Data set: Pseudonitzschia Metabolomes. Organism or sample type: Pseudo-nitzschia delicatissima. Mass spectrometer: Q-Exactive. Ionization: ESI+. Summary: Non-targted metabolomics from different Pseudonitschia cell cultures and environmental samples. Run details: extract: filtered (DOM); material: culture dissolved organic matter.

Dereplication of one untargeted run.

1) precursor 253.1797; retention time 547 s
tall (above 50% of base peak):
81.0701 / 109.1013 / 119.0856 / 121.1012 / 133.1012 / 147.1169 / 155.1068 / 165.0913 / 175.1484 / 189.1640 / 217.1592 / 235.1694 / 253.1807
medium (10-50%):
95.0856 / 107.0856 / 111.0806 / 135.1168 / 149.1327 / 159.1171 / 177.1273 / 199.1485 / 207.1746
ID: Likely formula C15H24O3 ([M+H]+, ion C15H25O3+). Confidence 0.95.
Peaks: m/z 253.1807 C15H25O3+ (precursor) | m/z 235.1694 C15H23O2+ loss of H2O | m/z 217.1592 C15H21O+ loss of 2 H2O | m/z 207.1746 C14H23O+ loss of CH2O2 | m/z 199.1485 C15H19+ loss of 3 H2O | m/z 189.1640 C14H21+ loss of CH2O2 + H2O | m/z 177.1273 C12H17O+ loss of C3H8O2 | m/z 175.1484 C13H19+ loss of C2H6O3 | m/z 165.0913 C10H13O2+ loss of C5H12O | m/z 159.1171 C12H15+ loss of C3H10O3 | m/z 155.1068 C9H15O2+ loss of C6H10O | m/z 149.1327 C11H17+ | m/z 147.1169 C11H15+ | m/z 135.1168 C10H15+ | m/z 133.1012 C10H13+ | m/z 121.1012 C9H13+ | m/z 119.0856 C9H11+ | m/z 111.0806 C7H11O+ | m/z 109.1013 C8H13+ | m/z 107.0856 C8H11+ | m/z 95.0856 C7H11+ | m/z 81.0701 C6H9+

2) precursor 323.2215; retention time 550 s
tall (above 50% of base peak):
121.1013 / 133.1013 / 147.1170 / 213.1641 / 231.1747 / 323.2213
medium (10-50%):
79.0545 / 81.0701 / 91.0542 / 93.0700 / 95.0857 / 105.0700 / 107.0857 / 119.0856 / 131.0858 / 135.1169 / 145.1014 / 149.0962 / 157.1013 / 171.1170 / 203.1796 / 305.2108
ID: Level 3: related to the [M+H]+ ion of Dihydrotestosterone, CC12CCC3C(CCC4CC(=O)CCC43C)C1CCC2O, with +O2 (+31.9898 Da). That gives C19H30O4 ([M+H]+). Treat the relationship as a lead only.
Peaks: m/z 323.2213 C19H31O4+ (precursor) | m/z 305.2108 C19H29O3+ loss of H2O | m/z 213.1641 C16H21+ | m/z 203.1796 C15H23+ | m/z 171.1170 C13H15+ | m/z 157.1013 C12H13+ | m/z 147.1170 C11H15+ | m/z 145.1014 C11H13+ | m/z 135.1169 C10H15+ | m/z 133.1013 C10H13+ | m/z 131.0858 C10H11+ | m/z 121.1013 C9H13+ | m/z 119.0856 C9H11+ | m/z 107.0857 C8H11+ | m/z 105.0700 C8H9+ | m/z 95.0857 C7H11+ | m/z 93.0700 C7H9+ | m/z 91.0542 C7H7+ | m/z 81.0701 C6H9+ | m/z 79.0545 C6H7+

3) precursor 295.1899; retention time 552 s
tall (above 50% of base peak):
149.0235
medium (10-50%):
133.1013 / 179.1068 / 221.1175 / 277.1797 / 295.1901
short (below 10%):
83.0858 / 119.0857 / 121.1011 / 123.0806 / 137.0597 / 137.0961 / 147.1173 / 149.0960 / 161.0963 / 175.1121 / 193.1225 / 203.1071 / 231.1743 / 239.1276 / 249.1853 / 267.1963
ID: Ion formula C17H27O4+; adduct and structure open. Confidence 1.00.
Peaks: m/z 295.1901 C17H27O4+ (precursor) | m/z 277.1797 C17H25O3+ loss of H2O | m/z 249.1853 C16H25O2+ loss of CH2O2 | m/z 239.1276 C13H19O4+ loss of C4H8 | m/z 231.1743 C16H23O+ loss of CH2O2 + H2O | m/z 221.1175 C13H17O3+ loss of C4H10O | m/z 193.1225 C12H17O2+ | m/z 179.1068 C11H15O2+ | m/z 175.1121 C12H15O+ | m/z 161.0963 C11H13O+ | m/z 149.0235 C8H5O3+ | m/z 137.0597 C8H9O2+ | m/z 133.1013 C10H13+ | m/z 119.0857 C9H11+
